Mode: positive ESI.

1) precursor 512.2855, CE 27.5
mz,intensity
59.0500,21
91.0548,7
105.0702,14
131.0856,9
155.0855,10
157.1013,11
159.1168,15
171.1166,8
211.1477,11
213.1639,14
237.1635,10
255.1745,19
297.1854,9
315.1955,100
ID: C26H42NO9+; most likely C26H38O9 as [M+NH4]+. No structure assigned.
Peaks: 59.0500: C3H7O+; 91.0548: C7H7+; 105.0702: C8H9+; 131.0856: C10H11+; 155.0855: C12H11+; 157.1013: C12H13+; 159.1168: C12H15+; 171.1166: C13H15+; 211.1477: C16H19+; 213.1639: C16H21+; 237.1635: C18H21+; 255.1745: C18H23O+; 315.1955: C20H27O3+

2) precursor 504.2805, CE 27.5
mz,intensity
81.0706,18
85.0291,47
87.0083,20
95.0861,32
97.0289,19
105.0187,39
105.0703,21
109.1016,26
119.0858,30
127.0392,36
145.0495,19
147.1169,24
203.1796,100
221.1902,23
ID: C24H42NO10+; most likely C24H38O10 as [M+NH4]+. No structure assigned. Class: Prenol lipids.
Peaks: 81.0706: C6H9+; 85.0291: C4H5O2+; 87.0083: C3H3O3+; 95.0861: C7H11+; 97.0289: C5H5O2+; 105.0187: C3H5O4+; 105.0703: C8H9+; 109.1016: C8H13+; 119.0858: C9H11+; 127.0392: C6H7O3+; 145.0495: C6H9O4+; 147.1169: C11H15+; 203.1796: C15H23+; 221.1902: C15H25O+

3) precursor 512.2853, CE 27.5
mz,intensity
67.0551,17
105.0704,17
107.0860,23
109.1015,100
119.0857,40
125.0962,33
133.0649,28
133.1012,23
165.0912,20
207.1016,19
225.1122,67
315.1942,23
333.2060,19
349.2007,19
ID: C26H42NO9+; most likely C26H38O9 as [M+NH4]+. No structure assigned.
Peaks: 67.0551: C5H7+; 105.0704: C8H9+; 107.0860: C8H11+; 109.1015: C8H13+; 119.0857: C9H11+; 125.0962: C8H13O+; 133.0649: C9H9O+; 133.1012: C10H13+; 165.0912: C10H13O2+; 207.1016: C12H15O3+; 225.1122: C12H17O4+; 333.2060: C20H29O4+; 349.2007: C20H29O5+

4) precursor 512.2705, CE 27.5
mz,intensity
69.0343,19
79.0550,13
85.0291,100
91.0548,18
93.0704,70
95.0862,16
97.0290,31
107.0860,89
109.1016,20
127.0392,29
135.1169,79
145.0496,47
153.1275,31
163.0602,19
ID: C22H42NO12+; most likely C22H38O12 as [M+NH4]+. No structure assigned. Class: Prenol lipids.
Peaks: 69.0343: C4H5O+; 79.0550: C6H7+; 85.0291: C4H5O2+; 91.0548: C7H7+; 93.0704: C7H9+; 95.0862: C7H11+; 97.0290: C5H5O2+; 107.0860: C8H11+; 109.1016: C8H13+; 127.0392: C6H7O3+; 135.1169: C10H15+; 145.0496: C6H9O4+; 153.1275: C10H17O+; 163.0602: C6H11O5+

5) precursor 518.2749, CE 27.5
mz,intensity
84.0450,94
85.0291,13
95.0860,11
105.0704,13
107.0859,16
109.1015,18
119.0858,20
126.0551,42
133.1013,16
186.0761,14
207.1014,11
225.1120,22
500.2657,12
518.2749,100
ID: Ion formula probably C28H40NO8+.
Peaks: 84.0450: C4H6NO+; 85.0291: C4H5O2+; 95.0860: C7H11+; 105.0704: C8H9+; 107.0859: C8H11+; 109.1015: C8H13+; 119.0858: C9H11+; 126.0551: C6H8NO2+; 133.1013: C10H13+; 186.0761: C8H12NO4+; 207.1014: C12H15O3+; 225.1120: C12H17O4+; 500.2657: C28H38NO7+ (H2O lost); 518.2749: C28H40NO8+ precursor

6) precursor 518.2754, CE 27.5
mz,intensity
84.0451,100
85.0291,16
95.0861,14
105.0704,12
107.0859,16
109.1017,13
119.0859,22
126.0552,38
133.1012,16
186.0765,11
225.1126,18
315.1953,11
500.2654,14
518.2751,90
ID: Ion formula probably C28H40NO8+.
Peaks: 84.0451: C4H6NO+; 85.0291: C4H5O2+; 95.0861: C7H11+; 105.0704: C8H9+; 107.0859: C8H11+; 109.1017: C8H13+; 119.0859: C9H11+; 126.0552: C6H8NO2+; 133.1012: C10H13+; 186.0765: C8H12NO4+; 225.1126: C12H17O4+; 315.1953: C20H27O3+; 500.2654: C28H38NO7+ (H2O lost); 518.2751: C28H40NO8+ precursor

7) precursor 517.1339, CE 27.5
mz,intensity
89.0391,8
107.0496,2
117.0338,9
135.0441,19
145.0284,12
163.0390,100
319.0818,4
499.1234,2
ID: Isochlorogenic acid A, O=C(C=Cc1ccc(O)c(O)c1)OC1CC(O)(C(=O)O)CC(OC(=O)C=Cc2ccc(O)c(O)c2)C1O or a close isomer (C25H24O12, [M+H]+). Class: Organooxygen compounds.
Peaks: 89.0391: C7H5+; 117.0338: C8H5O+; 135.0441: C8H7O2+; 145.0284: C9H5O2+; 163.0390: C9H7O3+
Candidates for C25H24O12 [M+H]+, with the chance of each: Isochlorogenic acid A, O=C(C=Cc1ccc(O)c(O)c1)OC1CC(O)(C(=O)O)CC(OC(=O)C=Cc2ccc(O)c(O)c2)C1O 0.42; 3,4-di-O-caffeoylquinic acid, O=C(C=Cc1ccc(O)c(O)c1)OC1CC(O)(C(=O)O)CC(O)C1OC(=O)C=Cc1ccc(O)c(O)c1 0.17; Cynarin, O=C(C=Cc1ccc(O)c(O)c1)OC1CC(OC(=O)C=Cc2ccc(O)c(O)c2)(C(=O)O)CC(O)C1O 0.13; 1,4-Dicaffeoylquinic acid, O=C(C=Cc1ccc(O)c(O)c1)OC1C(O)CC(OC(=O)C=Cc2ccc(O)c(O)c2)(C(=O)O)CC1O 0.06; not listed 0.22

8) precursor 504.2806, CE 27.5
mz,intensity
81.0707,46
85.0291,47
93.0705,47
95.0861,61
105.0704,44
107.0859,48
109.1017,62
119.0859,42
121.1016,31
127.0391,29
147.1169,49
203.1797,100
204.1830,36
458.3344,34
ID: C24H42NO10+; most likely C24H38O10 as [M+NH4]+. No structure assigned. Class: Prenol lipids.
Peaks: 81.0707: C6H9+; 85.0291: C4H5O2+; 93.0705: C7H9+; 95.0861: C7H11+; 105.0704: C8H9+; 107.0859: C8H11+; 109.1017: C8H13+; 119.0859: C9H11+; 121.1016: C9H13+; 127.0391: C6H7O3+; 147.1169: C11H15+; 203.1797: C15H23+

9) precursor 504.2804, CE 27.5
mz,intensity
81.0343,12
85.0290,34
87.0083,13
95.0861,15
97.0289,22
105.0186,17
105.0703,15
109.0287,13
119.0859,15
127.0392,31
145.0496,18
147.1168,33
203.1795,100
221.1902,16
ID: C24H42NO10+; most likely C24H38O10 as [M+NH4]+. No structure assigned.
Peaks: 81.0343: C5H5O+; 85.0290: C4H5O2+; 87.0083: C3H3O3+; 95.0861: C7H11+; 97.0289: C5H5O2+; 105.0186: C3H5O4+; 105.0703: C8H9+; 109.0287: C6H5O2+; 119.0859: C9H11+; 127.0392: C6H7O3+; 145.0496: C6H9O4+; 147.1168: C11H15+; 203.1795: C15H23+; 221.1902: C15H25O+

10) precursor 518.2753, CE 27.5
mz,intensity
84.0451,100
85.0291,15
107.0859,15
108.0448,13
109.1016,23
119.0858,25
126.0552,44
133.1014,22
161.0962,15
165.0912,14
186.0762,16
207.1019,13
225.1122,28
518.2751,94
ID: Ion formula probably C28H40NO8+.
Peaks: 84.0451: C4H6NO+; 85.0291: C4H5O2+; 107.0859: C8H11+; 108.0448: C6H6NO+; 109.1016: C8H13+; 119.0858: C9H11+; 126.0552: C6H8NO2+; 133.1014: C10H13+; 161.0962: C11H13O+; 165.0912: C10H13O2+; 186.0762: C8H12NO4+; 207.1019: C12H15O3+; 225.1122: C12H17O4+; 518.2751: C28H40NO8+ precursor

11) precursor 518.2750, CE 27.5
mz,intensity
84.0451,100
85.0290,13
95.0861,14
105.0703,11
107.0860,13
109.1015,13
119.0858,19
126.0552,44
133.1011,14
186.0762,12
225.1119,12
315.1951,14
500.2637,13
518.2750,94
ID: Ion formula probably C28H40NO8+.
Peaks: 84.0451: C4H6NO+; 85.0290: C4H5O2+; 95.0861: C7H11+; 105.0703: C8H9+; 107.0860: C8H11+; 109.1015: C8H13+; 119.0858: C9H11+; 126.0552: C6H8NO2+; 133.1011: C10H13+; 186.0762: C8H12NO4+; 225.1119: C12H17O4+; 315.1951: C20H27O3+; 500.2637: C28H38NO7+ (H2O lost); 518.2750: C28H40NO8+ precursor

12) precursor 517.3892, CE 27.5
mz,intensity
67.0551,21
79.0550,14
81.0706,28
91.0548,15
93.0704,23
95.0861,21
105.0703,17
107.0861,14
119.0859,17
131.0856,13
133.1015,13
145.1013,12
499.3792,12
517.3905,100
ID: Ion formula C32H53O5+; adduct and structure open.
Peaks: 67.0551: C5H7+; 79.0550: C6H7+; 81.0706: C6H9+; 91.0548: C7H7+; 93.0704: C7H9+; 95.0861: C7H11+; 105.0703: C8H9+; 107.0861: C8H11+; 119.0859: C9H11+; 131.0856: C10H11+; 133.1015: C10H13+; 145.1013: C11H13+; 499.3792: C32H51O4+ (H2O lost); 517.3905: C32H53O5+ precursor

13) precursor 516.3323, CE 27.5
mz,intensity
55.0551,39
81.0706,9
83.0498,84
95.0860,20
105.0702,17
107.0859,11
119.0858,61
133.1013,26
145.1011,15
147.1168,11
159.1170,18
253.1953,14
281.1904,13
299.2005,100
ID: C30H46NO6+; most likely C30H42O6 as [M+NH4]+. No structure assigned. Class: Prenol lipids.
Peaks: 55.0551: C4H7+; 81.0706: C6H9+; 83.0498: C5H7O+; 95.0860: C7H11+; 105.0702: C8H9+; 107.0859: C8H11+; 119.0858: C9H11+; 133.1013: C10H13+; 145.1011: C11H13+; 147.1168: C11H15+; 159.1170: C12H15+; 253.1953: C19H25+; 281.1904: C20H25O+; 299.2005: C20H27O2+

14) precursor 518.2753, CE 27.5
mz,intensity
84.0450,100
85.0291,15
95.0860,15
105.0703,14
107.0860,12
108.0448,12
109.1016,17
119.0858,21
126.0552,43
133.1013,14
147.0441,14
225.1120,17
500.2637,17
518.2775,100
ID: Ion formula probably C28H40NO8+.
Peaks: 84.0450: C4H6NO+; 85.0291: C4H5O2+; 95.0860: C7H11+; 105.0703: C8H9+; 107.0860: C8H11+; 108.0448: C6H6NO+; 109.1016: C8H13+; 119.0858: C9H11+; 126.0552: C6H8NO2+; 133.1013: C10H13+; 147.0441: C9H7O2+; 225.1120: C12H17O4+; 500.2637: C28H38NO7+ (H2O lost); 518.2775: C28H40NO8+ precursor

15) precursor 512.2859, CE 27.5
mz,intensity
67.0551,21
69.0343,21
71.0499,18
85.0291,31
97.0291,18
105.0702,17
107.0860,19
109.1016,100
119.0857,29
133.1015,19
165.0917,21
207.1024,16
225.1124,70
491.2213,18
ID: C26H42NO9+; most likely C26H38O9 as [M+NH4]+. No structure assigned.
Peaks: 67.0551: C5H7+; 69.0343: C4H5O+; 71.0499: C4H7O+; 85.0291: C4H5O2+; 97.0291: C5H5O2+; 105.0702: C8H9+; 107.0860: C8H11+; 109.1016: C8H13+; 119.0857: C9H11+; 133.1015: C10H13+; 165.0917: C10H13O2+; 207.1024: C12H15O3+; 225.1124: C12H17O4+

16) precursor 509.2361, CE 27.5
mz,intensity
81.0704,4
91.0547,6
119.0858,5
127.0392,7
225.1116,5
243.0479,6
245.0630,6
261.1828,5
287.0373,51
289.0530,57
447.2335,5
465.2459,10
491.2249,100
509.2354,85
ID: C24H38NaO10+; most likely C24H38O10 as [M+Na]+. No structure assigned.
Peaks: 81.0704: C6H9+; 91.0547: C7H7+; 119.0858: C9H11+; 127.0392: C6H7O3+; 243.0479: C8H12NaO7+; 245.0630: C8H14NaO7+; 261.1828: C15H26NaO2+; 287.0373: C9H12NaO9+; 289.0530: C9H14NaO9+; 465.2459: C23H38NaO8+ (CO2 lost); 491.2249: C24H36NaO9+ (H2O lost); 509.2354: C24H38NaO10+ precursor

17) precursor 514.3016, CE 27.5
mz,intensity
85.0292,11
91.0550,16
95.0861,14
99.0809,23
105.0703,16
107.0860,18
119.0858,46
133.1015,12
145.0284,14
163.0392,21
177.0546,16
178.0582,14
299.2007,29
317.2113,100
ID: C26H44NO9+; most likely C26H40O9 as [M+NH4]+. No structure assigned.
Peaks: 85.0292: C4H5O2+; 91.0550: C7H7+; 95.0861: C7H11+; 99.0809: C6H11O+; 105.0703: C8H9+; 107.0860: C8H11+; 119.0858: C9H11+; 133.1015: C10H13+; 145.0284: C9H5O2+; 163.0392: C9H7O3+; 177.0546: C10H9O3+; 317.2113: C20H29O3+

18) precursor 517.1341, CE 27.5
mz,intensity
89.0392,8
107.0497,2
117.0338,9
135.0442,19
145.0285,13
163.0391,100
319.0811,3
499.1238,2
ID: Isochlorogenic acid A, O=C(C=Cc1ccc(O)c(O)c1)OC1CC(O)(C(=O)O)CC(OC(=O)C=Cc2ccc(O)c(O)c2)C1O or a close isomer (C25H24O12, [M+H]+). Class: Organooxygen compounds.
Peaks: 89.0392: C7H5+; 117.0338: C8H5O+; 135.0442: C8H7O2+; 145.0285: C9H5O2+; 163.0391: C9H7O3+
Candidates for C25H24O12 [M+H]+, with the chance of each: Isochlorogenic acid A, O=C(C=Cc1ccc(O)c(O)c1)OC1CC(O)(C(=O)O)CC(OC(=O)C=Cc2ccc(O)c(O)c2)C1O 0.42; 3,4-di-O-caffeoylquinic acid, O=C(C=Cc1ccc(O)c(O)c1)OC1CC(O)(C(=O)O)CC(O)C1OC(=O)C=Cc1ccc(O)c(O)c1 0.17; Cynarin, O=C(C=Cc1ccc(O)c(O)c1)OC1CC(OC(=O)C=Cc2ccc(O)c(O)c2)(C(=O)O)CC(O)C1O 0.13; 1,4-Dicaffeoylquinic acid, O=C(C=Cc1ccc(O)c(O)c1)OC1C(O)CC(OC(=O)C=Cc2ccc(O)c(O)c2)(C(=O)O)CC1O 0.06; not listed 0.22

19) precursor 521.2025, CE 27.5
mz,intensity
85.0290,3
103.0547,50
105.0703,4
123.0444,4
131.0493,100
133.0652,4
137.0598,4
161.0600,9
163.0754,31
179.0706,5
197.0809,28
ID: Ion formula C26H33O11+; adduct and structure open.
Peaks: 103.0547: C8H7+; 123.0444: C7H7O2+; 131.0493: C9H7O+; 137.0598: C8H9O2+; 161.0600: C10H9O2+; 163.0754: C10H11O2+; 179.0706: C10H11O3+; 197.0809: C10H13O4+

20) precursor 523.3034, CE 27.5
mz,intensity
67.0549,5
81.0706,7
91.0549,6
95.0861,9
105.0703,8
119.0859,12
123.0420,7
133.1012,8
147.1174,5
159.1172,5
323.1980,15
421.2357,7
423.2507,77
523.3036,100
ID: C30H44NaO6+; most likely C30H44O6 as [M+Na]+. No structure assigned. Class: Prenol lipids.
Peaks: 67.0549: C5H7+; 81.0706: C6H9+; 91.0549: C7H7+; 95.0861: C7H11+; 105.0703: C8H9+; 119.0859: C9H11+; 123.0420: C5H8NaO2+; 133.1012: C10H13+; 147.1174: C11H15+; 159.1172: C12H15+; 323.1980: C20H28NaO2+; 421.2357: C25H34NaO4+; 423.2507: C25H36NaO4+; 523.3036: C30H44NaO6+ precursor

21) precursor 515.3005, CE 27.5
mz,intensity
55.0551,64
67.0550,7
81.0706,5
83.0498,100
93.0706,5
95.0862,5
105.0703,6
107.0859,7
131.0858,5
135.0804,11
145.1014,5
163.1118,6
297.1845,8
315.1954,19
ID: Ion formula C30H43O7+; adduct and structure open.
Peaks: 55.0551: C4H7+; 67.0550: C5H7+; 81.0706: C6H9+; 83.0498: C5H7O+; 93.0706: C7H9+; 95.0862: C7H11+; 105.0703: C8H9+; 107.0859: C8H11+; 131.0858: C10H11+; 135.0804: C9H11O+; 145.1014: C11H13+; 163.1118: C11H15O+; 297.1845: C20H25O2+; 315.1954: C20H27O3+

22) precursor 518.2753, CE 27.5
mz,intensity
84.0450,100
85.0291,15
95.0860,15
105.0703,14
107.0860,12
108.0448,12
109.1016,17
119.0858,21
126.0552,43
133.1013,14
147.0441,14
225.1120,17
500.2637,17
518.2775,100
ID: Ion formula probably C28H40NO8+.
Peaks: 84.0450: C4H6NO+; 85.0291: C4H5O2+; 95.0860: C7H11+; 105.0703: C8H9+; 107.0860: C8H11+; 108.0448: C6H6NO+; 109.1016: C8H13+; 119.0858: C9H11+; 126.0552: C6H8NO2+; 133.1013: C10H13+; 147.0441: C9H7O2+; 225.1120: C12H17O4+; 500.2637: C28H38NO7+ (H2O lost); 518.2775: C28H40NO8+ precursor

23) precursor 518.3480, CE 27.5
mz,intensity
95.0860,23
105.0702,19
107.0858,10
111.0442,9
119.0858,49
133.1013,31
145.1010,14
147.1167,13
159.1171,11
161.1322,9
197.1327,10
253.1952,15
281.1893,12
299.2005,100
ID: C30H48NO6+; most likely C30H44O6 as [M+NH4]+. No structure assigned. Class: Prenol lipids.
Peaks: 95.0860: C7H11+; 105.0702: C8H9+; 107.0858: C8H11+; 111.0442: C6H7O2+; 119.0858: C9H11+; 133.1013: C10H13+; 145.1010: C11H13+; 147.1167: C11H15+; 159.1171: C12H15+; 161.1322: C12H17+; 197.1327: C15H17+; 253.1952: C19H25+; 299.2005: C20H27O2+

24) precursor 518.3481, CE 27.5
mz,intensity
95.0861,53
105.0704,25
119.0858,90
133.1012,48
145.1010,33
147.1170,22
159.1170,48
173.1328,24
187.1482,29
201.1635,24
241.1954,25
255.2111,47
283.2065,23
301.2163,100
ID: Ion formula C30H48NO6+; adduct and structure open. Class: Prenol lipids.
Peaks: 95.0861: C7H11+; 105.0704: C8H9+; 119.0858: C9H11+; 133.1012: C10H13+; 145.1010: C11H13+; 147.1170: C11H15+; 159.1170: C12H15+; 173.1328: C13H17+; 187.1482: C14H19+; 201.1635: C15H21+; 241.1954: C18H25+; 255.2111: C19H27+; 283.2065: C20H27O+; 301.2163: C20H29O2+

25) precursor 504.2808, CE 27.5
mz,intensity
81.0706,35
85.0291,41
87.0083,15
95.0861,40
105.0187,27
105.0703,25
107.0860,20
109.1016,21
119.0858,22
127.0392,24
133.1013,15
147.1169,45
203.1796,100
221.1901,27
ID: C24H42NO10+; most likely C24H38O10 as [M+NH4]+. No structure assigned.
Peaks: 81.0706: C6H9+; 85.0291: C4H5O2+; 87.0083: C3H3O3+; 95.0861: C7H11+; 105.0187: C3H5O4+; 105.0703: C8H9+; 107.0860: C8H11+; 109.1016: C8H13+; 119.0858: C9H11+; 127.0392: C6H7O3+; 133.1013: C10H13+; 147.1169: C11H15+; 203.1796: C15H23+; 221.1901: C15H25O+

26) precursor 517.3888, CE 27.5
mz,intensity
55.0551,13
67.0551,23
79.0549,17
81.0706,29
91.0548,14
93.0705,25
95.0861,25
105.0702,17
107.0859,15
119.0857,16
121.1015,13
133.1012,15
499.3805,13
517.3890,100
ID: Ion formula C32H53O5+; adduct and structure open.
Peaks: 55.0551: C4H7+; 67.0551: C5H7+; 79.0549: C6H7+; 81.0706: C6H9+; 91.0548: C7H7+; 93.0705: C7H9+; 95.0861: C7H11+; 105.0702: C8H9+; 107.0859: C8H11+; 119.0857: C9H11+; 121.1015: C9H13+; 133.1012: C10H13+; 499.3805: C32H51O4+ (H2O lost); 517.3890: C32H53O5+ precursor

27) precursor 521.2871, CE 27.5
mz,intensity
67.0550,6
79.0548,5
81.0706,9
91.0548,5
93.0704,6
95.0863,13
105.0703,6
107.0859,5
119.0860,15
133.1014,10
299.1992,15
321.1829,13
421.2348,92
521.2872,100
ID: C30H42NaO6+; most likely C30H42O6 as [M+Na]+. No structure assigned.
Peaks: 67.0550: C5H7+; 79.0548: C6H7+; 81.0706: C6H9+; 91.0548: C7H7+; 93.0704: C7H9+; 95.0863: C7H11+; 105.0703: C8H9+; 107.0859: C8H11+; 119.0860: C9H11+; 133.1014: C10H13+; 299.1992: C18H28NaO2+; 321.1829: C20H26NaO2+; 421.2348: C25H34NaO4+; 521.2872: C30H42NaO6+ precursor

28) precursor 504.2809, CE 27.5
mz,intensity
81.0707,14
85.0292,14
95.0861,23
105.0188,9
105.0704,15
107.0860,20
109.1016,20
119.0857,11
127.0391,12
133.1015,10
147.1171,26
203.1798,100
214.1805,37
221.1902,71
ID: Ion formula C24H42NO10+; adduct and structure open.
Peaks: 81.0707: C6H9+; 85.0292: C4H5O2+; 95.0861: C7H11+; 105.0188: C3H5O4+; 105.0704: C8H9+; 107.0860: C8H11+; 109.1016: C8H13+; 119.0857: C9H11+; 127.0391: C6H7O3+; 133.1015: C10H13+; 147.1171: C11H15+; 203.1798: C15H23+; 214.1805: C12H24NO2+; 221.1902: C15H25O+

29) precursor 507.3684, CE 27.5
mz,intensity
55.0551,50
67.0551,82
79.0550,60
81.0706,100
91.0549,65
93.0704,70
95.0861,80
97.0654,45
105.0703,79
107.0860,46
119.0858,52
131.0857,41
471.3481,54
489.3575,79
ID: Ion formula C30H51O6+; adduct and structure open.
Peaks: 55.0551: C4H7+; 67.0551: C5H7+; 79.0550: C6H7+; 81.0706: C6H9+; 91.0549: C7H7+; 93.0704: C7H9+; 95.0861: C7H11+; 97.0654: C6H9O+; 105.0703: C8H9+; 107.0860: C8H11+; 119.0858: C9H11+; 131.0857: C10H11+; 471.3481: C30H47O4+ (2 H2O lost); 489.3575: C30H49O5+ (H2O lost)

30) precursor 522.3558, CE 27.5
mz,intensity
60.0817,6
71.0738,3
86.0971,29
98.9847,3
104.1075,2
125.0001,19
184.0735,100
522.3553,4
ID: Level 3: LPC 18:1 | C26H52NO7P | [M+H]+.
Peaks: 60.0817: C3H10N+; 86.0971: C5H12N+; 125.0001: C2H6O4P+; 184.0735: C5H15NO4P+; 522.3553: C26H53NO7P+ precursor

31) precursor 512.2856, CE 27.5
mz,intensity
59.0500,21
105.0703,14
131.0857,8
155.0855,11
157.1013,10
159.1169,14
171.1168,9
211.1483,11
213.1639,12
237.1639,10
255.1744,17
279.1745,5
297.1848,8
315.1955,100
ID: C26H42NO9+; most likely C26H38O9 as [M+NH4]+. No structure assigned.
Peaks: 59.0500: C3H7O+; 105.0703: C8H9+; 131.0857: C10H11+; 155.0855: C12H11+; 157.1013: C12H13+; 159.1169: C12H15+; 171.1168: C13H15+; 211.1483: C16H19+; 213.1639: C16H21+; 237.1639: C18H21+; 255.1744: C18H23O+; 279.1745: C20H23O+; 315.1955: C20H27O3+

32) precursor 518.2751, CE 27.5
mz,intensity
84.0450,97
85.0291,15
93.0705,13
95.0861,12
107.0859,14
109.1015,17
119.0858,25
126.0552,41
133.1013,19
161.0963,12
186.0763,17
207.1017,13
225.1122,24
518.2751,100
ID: Ion formula probably C28H40NO8+.
Peaks: 84.0450: C4H6NO+; 85.0291: C4H5O2+; 93.0705: C7H9+; 95.0861: C7H11+; 107.0859: C8H11+; 109.1015: C8H13+; 119.0858: C9H11+; 126.0552: C6H8NO2+; 133.1013: C10H13+; 161.0963: C11H13O+; 186.0763: C8H12NO4+; 207.1017: C12H15O3+; 225.1122: C12H17O4+; 518.2751: C28H40NO8+ precursor

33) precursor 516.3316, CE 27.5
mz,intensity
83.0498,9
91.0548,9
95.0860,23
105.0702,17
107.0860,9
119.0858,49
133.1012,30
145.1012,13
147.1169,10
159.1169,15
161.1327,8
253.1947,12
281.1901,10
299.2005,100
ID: C30H46NO6+; most likely C30H42O6 as [M+NH4]+. No structure assigned. Class: Prenol lipids.
Peaks: 83.0498: C5H7O+; 91.0548: C7H7+; 95.0860: C7H11+; 105.0702: C8H9+; 107.0860: C8H11+; 119.0858: C9H11+; 133.1012: C10H13+; 145.1012: C11H13+; 147.1169: C11H15+; 159.1169: C12H15+; 161.1327: C12H17+; 253.1947: C19H25+; 281.1901: C20H25O+; 299.2005: C20H27O2+

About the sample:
Organism listed for the study: Solidago canadensis
Instrument: Q Exactive
Project: Reference metabolome of Solidago canadensis, several tissues, redundant spectra removed
